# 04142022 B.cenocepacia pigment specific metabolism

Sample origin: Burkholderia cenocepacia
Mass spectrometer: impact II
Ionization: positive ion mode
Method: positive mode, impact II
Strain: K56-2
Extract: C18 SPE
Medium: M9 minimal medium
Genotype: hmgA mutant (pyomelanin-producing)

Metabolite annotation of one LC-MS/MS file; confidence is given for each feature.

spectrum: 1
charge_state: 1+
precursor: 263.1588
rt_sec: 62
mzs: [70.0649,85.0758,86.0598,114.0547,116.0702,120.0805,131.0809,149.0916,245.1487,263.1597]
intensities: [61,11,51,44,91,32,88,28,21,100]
C11H23N2O5+; most likely C11H22N2O5 as [M+H]+. No structure assigned. Class: Carboxylic acids and derivatives. (p = 0.99).
Peaks: m/z 70.0649 C4H8N+; m/z 85.0758 C4H9N2+; m/z 86.0598 C4H8NO+; m/z 114.0547 C5H8NO2+; m/z 116.0702 C5H10NO2+; m/z 120.0805 C8H10N+; m/z 131.0809 C5H11N2O2+; m/z 149.0916 C5H13N2O3+; m/z 245.1487 C11H21N2O4+ loss of H2O; m/z 263.1597 C11H23N2O5+ (precursor)

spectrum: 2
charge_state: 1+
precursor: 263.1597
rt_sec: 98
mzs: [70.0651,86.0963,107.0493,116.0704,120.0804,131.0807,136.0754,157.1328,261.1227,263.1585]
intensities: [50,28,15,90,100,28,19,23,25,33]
C11H23N2O5+; most likely C11H22N2O5 as [M+H]+. No structure assigned. Class: Carboxylic acids and derivatives. (p = 0.96).
Peaks: m/z 70.0651 C4H8N+; m/z 86.0963 C5H12N+; m/z 107.0493 C7H7O+; m/z 116.0704 C5H10NO2+; m/z 120.0804 C8H10N+; m/z 131.0807 C5H11N2O2+; m/z 136.0754 C8H10NO+; m/z 157.1328 C8H17N2O+; m/z 263.1585 C11H23N2O5+ (precursor)

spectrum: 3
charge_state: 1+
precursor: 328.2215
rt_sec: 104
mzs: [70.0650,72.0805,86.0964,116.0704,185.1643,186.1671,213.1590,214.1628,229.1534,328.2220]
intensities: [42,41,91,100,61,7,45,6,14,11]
The ion is C16H30N3O4+. Class: Carboxylic acids and derivatives. Possibly formed in the source. (p = 1.00).
Peaks: m/z 70.0650 C4H8N+; m/z 72.0805 C4H10N+; m/z 86.0964 C5H12N+; m/z 116.0704 C5H10NO2+; m/z 185.1643 C10H21N2O+; m/z 213.1590 C11H21N2O2+; m/z 229.1534 C11H21N2O3+ loss of C5H9NO; m/z 328.2220 C16H30N3O4+ (precursor)

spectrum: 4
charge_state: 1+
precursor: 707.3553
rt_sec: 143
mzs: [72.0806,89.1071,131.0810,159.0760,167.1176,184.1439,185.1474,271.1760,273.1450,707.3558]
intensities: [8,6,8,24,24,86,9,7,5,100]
Best formula C38H43FN10O3 as [M+H]+; not identified further.
Peaks: m/z 72.0806 C4H10N+; m/z 89.1071 C4H13N2+; m/z 131.0810 C5H11N2O2+; m/z 159.0760 C6H11N2O3+; m/z 167.1176 C9H15N2O+; m/z 184.1439 C9H18N3O+; m/z 271.1760 C12H23N4O3+; m/z 273.1450 C13H17N6O+; m/z 707.3558 C38H44FN10O3+ (precursor)

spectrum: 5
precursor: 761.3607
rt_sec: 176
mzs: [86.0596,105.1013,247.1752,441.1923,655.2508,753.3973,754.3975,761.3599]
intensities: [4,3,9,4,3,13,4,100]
Unknown.
